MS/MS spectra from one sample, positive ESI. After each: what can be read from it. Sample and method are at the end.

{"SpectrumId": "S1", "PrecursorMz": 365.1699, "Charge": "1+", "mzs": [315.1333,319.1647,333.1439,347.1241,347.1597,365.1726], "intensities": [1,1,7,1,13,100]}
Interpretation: Unassigned. RT = 3.3 min

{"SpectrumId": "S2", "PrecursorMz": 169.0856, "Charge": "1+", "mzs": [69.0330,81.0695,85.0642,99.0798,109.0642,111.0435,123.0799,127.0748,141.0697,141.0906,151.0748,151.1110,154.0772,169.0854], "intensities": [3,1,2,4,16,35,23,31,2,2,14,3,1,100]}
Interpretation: Ion C9H13O3+, likely [M+H]+ of C9H12O3; structure open. Confidence 0.83. RT = 3.3 min.
Fragment ions: 169.0854 C9H13O3+ precursor; 151.0748 C9H11O2+ loss of H2O; 141.0906 C8H13O2+ loss of CO; 127.0748 C7H11O2+ loss of C2H2O; 123.0799 C8H11O+ loss of CH2O2; 111.0435 C6H7O2+ loss of C3H6O; 109.0642 C7H9O+ loss of C2H4O2; 99.0798 C6H11O+ loss of C3H2O2; 85.0642 C5H9O+ loss of C4H4O2; 69.0330 C4H5O+
Ranked candidates for C9H12O3 [M+H]+: 3-methyl-2-(3-oxobutyl)-2H-furan-5-one, CC(=O)CCC1OC(=O)C=C1C 0.11; 3,5-dimethyl-5-(2-oxopropyl)furan-2-one, CC(=O)CC1(C)C=C(C)C(=O)O1 0.04; 8-oxaspiro[4.5]decane-7,9-dione, O=C1CC2(CCCC2)CC(=O)O1 0.03; other 0.82

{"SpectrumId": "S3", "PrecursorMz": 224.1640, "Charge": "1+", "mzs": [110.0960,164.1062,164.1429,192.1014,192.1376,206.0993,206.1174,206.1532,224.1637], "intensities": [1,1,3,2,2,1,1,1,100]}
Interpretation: Ion formula C13H22NO2+; adduct and structure open. Confidence 0.97. RT = 3.4 min.
Fragment ions: 224.1637 C13H22NO2+ precursor; 206.1532 C13H20NO+ loss of H2O; 192.1376 C12H18NO+ loss of CH4O; 164.1429 C11H18N+ loss of C2H4O2; 164.1062 C10H14NO+ loss of C3H8O; 110.0960 C7H12N+

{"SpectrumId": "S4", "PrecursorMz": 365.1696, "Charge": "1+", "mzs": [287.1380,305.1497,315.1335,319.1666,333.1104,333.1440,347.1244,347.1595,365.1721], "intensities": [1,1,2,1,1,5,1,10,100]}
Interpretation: Not annotated. RT = 3.5 min

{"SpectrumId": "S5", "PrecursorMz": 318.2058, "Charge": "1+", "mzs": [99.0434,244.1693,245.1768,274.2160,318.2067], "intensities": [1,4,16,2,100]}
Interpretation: Ion formula C19H28NO3+; adduct and structure open. Confidence 1.00. RT = 3.6 min.
Fragment ions: 318.2067 C19H28NO3+ precursor; 274.2160 C18H28NO+ loss of CO2; 245.1768 C16H23NO+•; 244.1693 C16H22NO+ loss of C3H6O2; 99.0434 C5H7O2+

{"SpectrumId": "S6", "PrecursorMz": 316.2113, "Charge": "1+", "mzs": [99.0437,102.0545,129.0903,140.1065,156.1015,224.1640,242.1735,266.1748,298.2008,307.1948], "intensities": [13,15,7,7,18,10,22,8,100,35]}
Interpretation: Ion formula C16H30NO5+; adduct and structure open. Confidence 0.98. RT = 4.3 min.
Fragment ions: 298.2008 C16H28NO4+ loss of H2O; 266.1748 C15H24NO3+ loss of CH6O2; 242.1735 C13H24NO3+ loss of C3H6O2; 224.1640 C13H22NO2+ loss of C3H8O3; 156.1015 C8H14NO2+; 140.1065 C8H14NO+; 129.0903 C7H13O2+; 102.0545 C4H8NO2+; 99.0437 C5H7O2+

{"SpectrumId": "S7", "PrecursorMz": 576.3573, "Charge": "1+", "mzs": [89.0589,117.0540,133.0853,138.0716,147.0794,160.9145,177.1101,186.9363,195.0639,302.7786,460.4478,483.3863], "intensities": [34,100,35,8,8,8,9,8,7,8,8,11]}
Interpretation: Ion C25H54NO13+, likely [M+NH4]+ of C25H50O13; structure open. Class: Carboxylic acids and derivatives. Confidence 0.94. RT = 4.4 min.
Fragment ions: 195.0639 C10H11O4+; 147.0794 C10H11O+; 133.0853 C6H13O3+; 117.0540 C5H9O3+; 89.0589 C4H9O2+
Ranked candidates for C25H50O13 [M+NH4]+: CCOCCOCCOCCOCCOCCOCCOCCOCCOCCOCCOCC(=O)OC 0.29; CCOC(=O)CCOCCOCCOCCOCCOCCOCCOCCOCCOCCOCCO 0.06; other 0.65

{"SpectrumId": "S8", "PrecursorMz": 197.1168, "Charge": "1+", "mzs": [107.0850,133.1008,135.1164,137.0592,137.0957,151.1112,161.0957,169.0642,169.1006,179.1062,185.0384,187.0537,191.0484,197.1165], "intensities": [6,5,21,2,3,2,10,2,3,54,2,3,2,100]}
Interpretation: Loliolide, C11H16O3, [M+H]+, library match (level 2). SMILES CC1(C)CC(O)CC2(C)OC(=O)C=C12. RT = 4.5 min.
Fragment ions: 197.1165 C11H17O3+ precursor; 179.1062 C11H15O2+ loss of H2O; 161.0957 C11H13O+ loss of 2 H2O; 151.1112 C10H15O+ loss of CH2O2; 137.0957 C9H13O+ loss of C2H4O2; 137.0592 C8H9O2+ loss of C3H8O; 135.1164 C10H15+ loss of CH2O3; 133.1008 C10H13+ loss of CH2O2 + H2O; 107.0850 C8H11+ loss of C3H6O3

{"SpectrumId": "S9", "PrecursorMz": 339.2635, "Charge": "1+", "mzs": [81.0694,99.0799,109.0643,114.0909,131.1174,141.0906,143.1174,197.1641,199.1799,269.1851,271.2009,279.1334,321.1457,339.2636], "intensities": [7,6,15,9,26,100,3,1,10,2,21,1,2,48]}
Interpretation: Ion C19H35N2O3+, likely [M+H]+ of C19H34N2O3; structure open. Confidence 0.85. RT = 4.5 min.
Fragment ions: 339.2636 C19H35N2O3+ precursor; 271.2009 C14H27N2O3+ loss of C5H8; 199.1799 C11H23N2O+; 141.0906 C8H13O2+; 131.1174 C6H15N2O+; 114.0909 C6H12NO+; 109.0643 C7H9O+; 99.0799 C6H11O+; 81.0694 C6H9+

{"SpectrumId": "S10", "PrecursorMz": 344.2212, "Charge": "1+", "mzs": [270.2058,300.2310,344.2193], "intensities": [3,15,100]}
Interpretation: Ion formula C21H30NO3+; adduct and structure open. Confidence 0.99. RT = 4.6 min.
Fragment ions: 344.2193 C21H30NO3+ precursor; 300.2310 C20H30NO+ loss of CO2

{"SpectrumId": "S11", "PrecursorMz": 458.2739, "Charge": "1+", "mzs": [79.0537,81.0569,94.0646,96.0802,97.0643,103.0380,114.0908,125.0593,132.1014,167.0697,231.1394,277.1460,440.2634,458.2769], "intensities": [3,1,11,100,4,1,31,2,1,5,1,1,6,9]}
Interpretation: Precursor ion composition C23H40NO8+; no structure assigned. RT = 4.6 min.
Fragment ions: 458.2769 C23H40NO8+ precursor; 440.2634 C23H38NO7+ loss of H2O; 167.0697 C9H11O3+; 114.0908 C6H12NO+; 96.0802 C6H10N+; 94.0646 C6H8N+

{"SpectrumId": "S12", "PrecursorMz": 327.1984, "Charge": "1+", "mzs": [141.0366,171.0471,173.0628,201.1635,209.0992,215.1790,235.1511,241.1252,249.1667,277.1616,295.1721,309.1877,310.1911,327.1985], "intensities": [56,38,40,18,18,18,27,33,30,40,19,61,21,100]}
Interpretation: Ion formula C18H31O3S+; adduct and structure open. Confidence 0.97. RT = 4.6 min.
Fragment ions: 327.1985 C18H31O3S+ precursor; 309.1877 C18H29O2S+ loss of H2O; 295.1721 C17H27O2S+ loss of CH4O; 277.1616 C17H25OS+ loss of CH6O2; 249.1667 C16H25S+ loss of C2H6O3; 241.1252 C13H21O2S+ loss of C5H10O; 235.1511 C15H23S+ loss of C3H8O3; 215.1790 C16H23+; 209.0992 C12H17OS+; 201.1635 C15H21+; 173.0628 C8H13O2S+; 171.0471 C8H11O2S+; 141.0366 C7H9OS+

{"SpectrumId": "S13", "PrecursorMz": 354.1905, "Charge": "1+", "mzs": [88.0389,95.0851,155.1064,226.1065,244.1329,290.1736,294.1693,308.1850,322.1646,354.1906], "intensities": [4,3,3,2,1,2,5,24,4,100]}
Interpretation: Ion C18H28NO6+, likely [M+H]+ of C18H27NO6; structure open. Confidence 0.92. RT = 4.7 min.
Fragment ions: 354.1906 C18H28NO6+ precursor; 322.1646 C17H24NO5+ loss of CH4O; 308.1850 C17H26NO4+ loss of CH2O2; 294.1693 C16H24NO4+ loss of C2H4O2; 290.1736 C17H24NO3+ loss of CH2O2 + H2O; 244.1329 C15H18NO2+; 226.1065 C11H16NO4+; 155.1064 C9H15O2+; 95.0851 C7H11+; 88.0389 C3H6NO2+

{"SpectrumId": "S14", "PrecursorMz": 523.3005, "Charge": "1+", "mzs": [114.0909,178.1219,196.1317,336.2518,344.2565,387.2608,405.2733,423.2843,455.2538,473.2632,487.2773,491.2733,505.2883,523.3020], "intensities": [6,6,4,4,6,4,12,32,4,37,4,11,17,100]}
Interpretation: Tentative composition C27H43N2O8+. Confidence 0.65. RT = 4.8 min.
Fragment ions: 523.3020 C27H43N2O8+ precursor; 505.2883 C27H41N2O7+ loss of H2O; 491.2733 C26H39N2O7+ loss of CH4O; 487.2773 C27H39N2O6+ loss of 2 H2O; 473.2632 C26H37N2O6+ loss of CH6O2; 455.2538 C26H35N2O5+ loss of CH8O3; 423.2843 C23H39N2O5+; 405.2733 C23H37N2O4+; 344.2565 C22H34NO2+; 336.2518 C20H34NO3+; 196.1317 C11H18NO2+; 178.1219 C11H16NO+; 114.0909 C6H12NO+

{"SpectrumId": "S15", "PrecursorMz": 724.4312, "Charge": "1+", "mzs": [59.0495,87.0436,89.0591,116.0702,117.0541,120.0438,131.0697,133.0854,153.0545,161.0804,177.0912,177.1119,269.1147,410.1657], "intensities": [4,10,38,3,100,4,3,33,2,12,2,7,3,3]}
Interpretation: Ion C31H66NO17+, likely [M+NH4]+ of C31H62O17; structure open. Confidence 0.95. RT = 4.9 min.
Fragment ions: 177.1119 C8H17O4+; 161.0804 C7H13O4+; 133.0854 C6H13O3+; 117.0541 C5H9O3+; 89.0591 C4H9O2+; 87.0436 C4H7O2+
Ranked candidates for C31H62O17 [M+NH4]+: COC(=O)COCCOCCOCCOCCOCCOCCOCCOCCOCCOCCOCCOCCOCCOCCO 0.44; O=C(O)CCOCCOCCOCCOCCOCCOCCOCCOCCOCCOCCOCCOCCOCCOCCO 0.09; other 0.47

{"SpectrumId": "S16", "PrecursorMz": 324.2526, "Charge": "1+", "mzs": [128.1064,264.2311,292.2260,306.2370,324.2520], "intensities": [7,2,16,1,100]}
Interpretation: Ion formula C19H34NO3+; adduct and structure open. Confidence 0.99. RT = 5.0 min.
Fragment ions: 324.2520 C19H34NO3+ precursor; 292.2260 C18H30NO2+ loss of CH4O; 264.2311 C17H30NO+ loss of C2H4O2; 128.1064 C7H14NO+

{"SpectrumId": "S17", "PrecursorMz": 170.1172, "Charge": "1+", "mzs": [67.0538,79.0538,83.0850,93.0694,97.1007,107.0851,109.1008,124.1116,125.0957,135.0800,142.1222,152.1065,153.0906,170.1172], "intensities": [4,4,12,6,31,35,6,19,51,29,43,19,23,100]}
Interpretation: Ion formula C9H16NO2+; adduct and structure open. Confidence 1.00. RT = 5.0 min.
Fragment ions: 170.1172 C9H16NO2+ precursor; 153.0906 C9H13O2+ loss of NH3; 152.1065 C9H14NO+ loss of H2O; 142.1222 C8H16NO+ loss of CO; 135.0800 C9H11O+ loss of H2O + NH3; 125.0957 C8H13O+ loss of CH3NO; 124.1116 C8H14N+ loss of CH2O2; 109.1008 C8H13+ loss of CH3NO2; 107.0851 C8H11+ loss of CH5NO2; 97.1007 C7H13+ loss of C2H3NO2; 93.0694 C7H9+ loss of C2H7NO2; 83.0850 C6H11+ loss of C3H5NO2; 79.0538 C6H7+ loss of C3H9NO2; 67.0538 C5H7+

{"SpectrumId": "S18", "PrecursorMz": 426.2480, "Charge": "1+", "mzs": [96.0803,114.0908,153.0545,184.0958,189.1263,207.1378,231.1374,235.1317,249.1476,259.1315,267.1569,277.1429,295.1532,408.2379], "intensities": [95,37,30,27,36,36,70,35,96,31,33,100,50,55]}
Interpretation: Ion formula C22H36NO7+; adduct and structure open. Confidence 0.93. RT = 5.4 min.
Fragment ions: 408.2379 C22H34NO6+ loss of H2O; 295.1532 C16H23O5+; 277.1429 C16H21O4+; 249.1476 C15H21O3+; 235.1317 C14H19O3+; 231.1374 C15H19O2+; 207.1378 C13H19O2+; 189.1263 C13H17O+; 184.0958 C9H14NO3+; 153.0545 C8H9O3+; 114.0908 C6H12NO+; 96.0803 C6H10N+

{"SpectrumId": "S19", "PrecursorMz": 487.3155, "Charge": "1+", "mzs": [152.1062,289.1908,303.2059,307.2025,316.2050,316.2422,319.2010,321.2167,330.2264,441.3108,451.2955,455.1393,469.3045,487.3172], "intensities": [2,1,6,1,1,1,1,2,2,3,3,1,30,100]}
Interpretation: Ion formula C28H43N2O5+; adduct and structure open. Confidence 0.98. RT = 5.5 min.
Fragment ions: 487.3172 C28H43N2O5+ precursor; 469.3045 C28H41N2O4+ loss of H2O; 441.3108 C27H41N2O3+ loss of CH2O2; 330.2264 C17H32NO5+; 321.2167 C18H29N2O3+; 303.2059 C18H27N2O2+; 152.1062 C9H14NO+

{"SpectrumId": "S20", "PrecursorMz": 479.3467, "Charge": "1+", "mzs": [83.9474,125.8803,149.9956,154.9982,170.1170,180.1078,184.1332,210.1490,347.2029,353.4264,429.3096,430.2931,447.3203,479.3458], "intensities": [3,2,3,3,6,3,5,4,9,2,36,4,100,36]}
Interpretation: Ion C27H47N2O5+, likely [M+H]+ of C27H46N2O5; structure open. Confidence 0.93. RT = 5.7 min.
Fragment ions: 479.3458 C27H47N2O5+ precursor; 447.3203 C26H43N2O4+ loss of CH4O; 429.3096 C26H41N2O3+ loss of CH6O2; 210.1490 C12H20NO2+; 184.1332 C10H18NO2+; 170.1170 C9H16NO2+

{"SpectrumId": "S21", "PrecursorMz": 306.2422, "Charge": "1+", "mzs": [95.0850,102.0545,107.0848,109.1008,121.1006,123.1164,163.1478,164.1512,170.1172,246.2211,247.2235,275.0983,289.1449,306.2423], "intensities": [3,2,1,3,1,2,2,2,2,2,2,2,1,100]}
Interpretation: Ion formula C19H32NO2+; adduct and structure open. Confidence 0.99. RT = 5.7 min.
Fragment ions: 306.2423 C19H32NO2+ precursor; 246.2211 C17H28N+ loss of C2H4O2; 170.1172 C9H16NO2+; 163.1478 C12H19+; 123.1164 C9H15+; 121.1006 C9H13+; 109.1008 C8H13+; 107.0848 C8H11+; 102.0545 C4H8NO2+; 95.0850 C7H11+

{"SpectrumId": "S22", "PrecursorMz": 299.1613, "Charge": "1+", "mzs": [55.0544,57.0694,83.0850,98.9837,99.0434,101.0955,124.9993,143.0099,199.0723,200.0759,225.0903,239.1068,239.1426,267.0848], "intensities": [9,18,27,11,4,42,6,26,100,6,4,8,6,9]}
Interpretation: Formula C12H27O6P, ion [M+H]+. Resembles Bis(2-butoxyethyl) hydrogen phosphate (CCCCOCCOP(=O)(O)OCCOCCCC) but not peak for peak; possibly an isomer. RT = 5.7 min.
Fragment ions: 199.0723 C6H16O5P+; 143.0099 C2H8O5P+; 101.0955 C6H13O+; 98.9837 H4O4P+; 83.0850 C6H11+; 57.0694 C4H9+; 55.0544 C4H7+

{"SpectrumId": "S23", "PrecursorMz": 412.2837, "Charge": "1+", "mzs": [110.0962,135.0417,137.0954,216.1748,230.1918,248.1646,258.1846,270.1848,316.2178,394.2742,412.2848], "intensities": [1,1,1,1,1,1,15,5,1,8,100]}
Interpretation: Ion formula C26H38NO3+; adduct and structure open. Confidence 0.99. RT = 5.7 min.
Fragment ions: 412.2848 C26H38NO3+ precursor; 270.1848 C18H24NO+; 258.1846 C17H24NO+; 216.1748 C15H22N+; 137.0954 C9H13O+

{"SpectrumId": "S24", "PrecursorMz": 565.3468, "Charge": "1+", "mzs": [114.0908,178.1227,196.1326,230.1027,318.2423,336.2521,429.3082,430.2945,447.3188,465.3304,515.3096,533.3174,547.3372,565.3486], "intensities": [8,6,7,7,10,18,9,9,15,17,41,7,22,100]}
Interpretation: Ion formula C30H49N2O8+; adduct and structure open. Confidence 0.95. RT = 5.8 min.
Fragment ions: 565.3486 C30H49N2O8+ precursor; 547.3372 C30H47N2O7+ loss of H2O; 515.3096 C29H43N2O6+ loss of CH6O2; 465.3304 C26H45N2O5+; 447.3188 C26H43N2O4+; 430.2945 C26H40NO4+; 429.3082 C26H41N2O3+; 336.2521 C20H34NO3+; 318.2423 C20H32NO2+; 196.1326 C11H18NO2+; 178.1227 C11H16NO+; 114.0908 C6H12NO+

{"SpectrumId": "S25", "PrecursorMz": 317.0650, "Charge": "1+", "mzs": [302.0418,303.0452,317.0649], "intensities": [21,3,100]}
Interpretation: Ion formula C16H13O7+; adduct and structure open. Confidence 1.00. RT = 5.8 min.
Fragment ions: 317.0649 C16H13O7+ precursor; 302.0418 C15H10O7+•

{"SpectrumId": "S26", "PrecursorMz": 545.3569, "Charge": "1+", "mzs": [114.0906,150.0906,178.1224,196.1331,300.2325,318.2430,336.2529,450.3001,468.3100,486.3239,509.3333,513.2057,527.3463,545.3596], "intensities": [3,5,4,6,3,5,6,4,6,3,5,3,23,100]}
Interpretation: Ion formula C31H49N2O6+; adduct and structure open. Confidence 0.93. RT = 6.1 min.
Fragment ions: 545.3596 C31H49N2O6+ precursor; 527.3463 C31H47N2O5+ loss of H2O; 468.3100 C29H42NO4+ loss of C2H7NO2; 450.3001 C29H40NO3+ loss of C2H9NO3; 336.2529 C20H34NO3+; 196.1331 C11H18NO2+; 178.1224 C11H16NO+; 150.0906 C9H12NO+; 114.0906 C6H12NO+

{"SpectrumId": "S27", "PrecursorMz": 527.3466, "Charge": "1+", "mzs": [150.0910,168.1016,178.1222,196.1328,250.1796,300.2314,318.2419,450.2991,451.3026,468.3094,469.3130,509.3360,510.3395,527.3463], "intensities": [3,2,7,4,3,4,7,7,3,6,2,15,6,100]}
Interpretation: Ion formula C31H47N2O5+; adduct and structure open. Confidence 0.99. RT = 6.1 min.
Fragment ions: 527.3463 C31H47N2O5+ precursor; 509.3360 C31H45N2O4+ loss of H2O; 468.3094 C29H42NO4+ loss of C2H5NO; 450.2991 C29H40NO3+ loss of C2H7NO2; 318.2419 C20H32NO2+; 300.2314 C20H30NO+; 250.1796 C15H24NO2+; 196.1328 C11H18NO2+; 178.1222 C11H16NO+; 168.1016 C9H14NO2+; 150.0910 C9H12NO+

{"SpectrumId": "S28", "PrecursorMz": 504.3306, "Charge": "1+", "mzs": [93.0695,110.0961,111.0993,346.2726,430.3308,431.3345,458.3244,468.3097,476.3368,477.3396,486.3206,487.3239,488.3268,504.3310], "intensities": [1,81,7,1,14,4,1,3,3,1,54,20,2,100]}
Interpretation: Ion formula C29H46NO6+; adduct and structure open. Confidence 0.99. RT = 6.2 min.
Fragment ions: 504.3310 C29H46NO6+ precursor; 486.3206 C29H44NO5+ loss of H2O; 430.3308 C27H44NO3+ loss of C2H2O3; 110.0961 C7H12N+

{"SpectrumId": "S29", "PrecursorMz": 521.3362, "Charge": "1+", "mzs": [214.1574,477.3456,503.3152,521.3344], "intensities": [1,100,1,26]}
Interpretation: Ion formula C32H45N2O4+; adduct and structure open. Confidence 0.99. RT = 6.4 min.
Fragment ions: 521.3344 C32H45N2O4+ precursor; 477.3456 C31H45N2O2+ loss of CO2

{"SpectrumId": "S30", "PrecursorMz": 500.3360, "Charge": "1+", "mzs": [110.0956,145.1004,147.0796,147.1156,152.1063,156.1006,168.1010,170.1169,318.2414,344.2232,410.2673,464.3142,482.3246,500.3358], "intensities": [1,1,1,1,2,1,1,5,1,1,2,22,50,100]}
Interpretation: Ion formula C30H46NO5+; adduct and structure open. Confidence 1.00. RT = 6.5 min.
Fragment ions: 500.3358 C30H46NO5+ precursor; 482.3246 C30H44NO4+ loss of H2O; 464.3142 C30H42NO3+ loss of 2 H2O; 410.2673 C26H36NO3+ loss of C4H10O2; 170.1169 C9H16NO2+; 152.1063 C9H14NO+

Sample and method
MS platform: Q Exactive
Run type: standard
Title: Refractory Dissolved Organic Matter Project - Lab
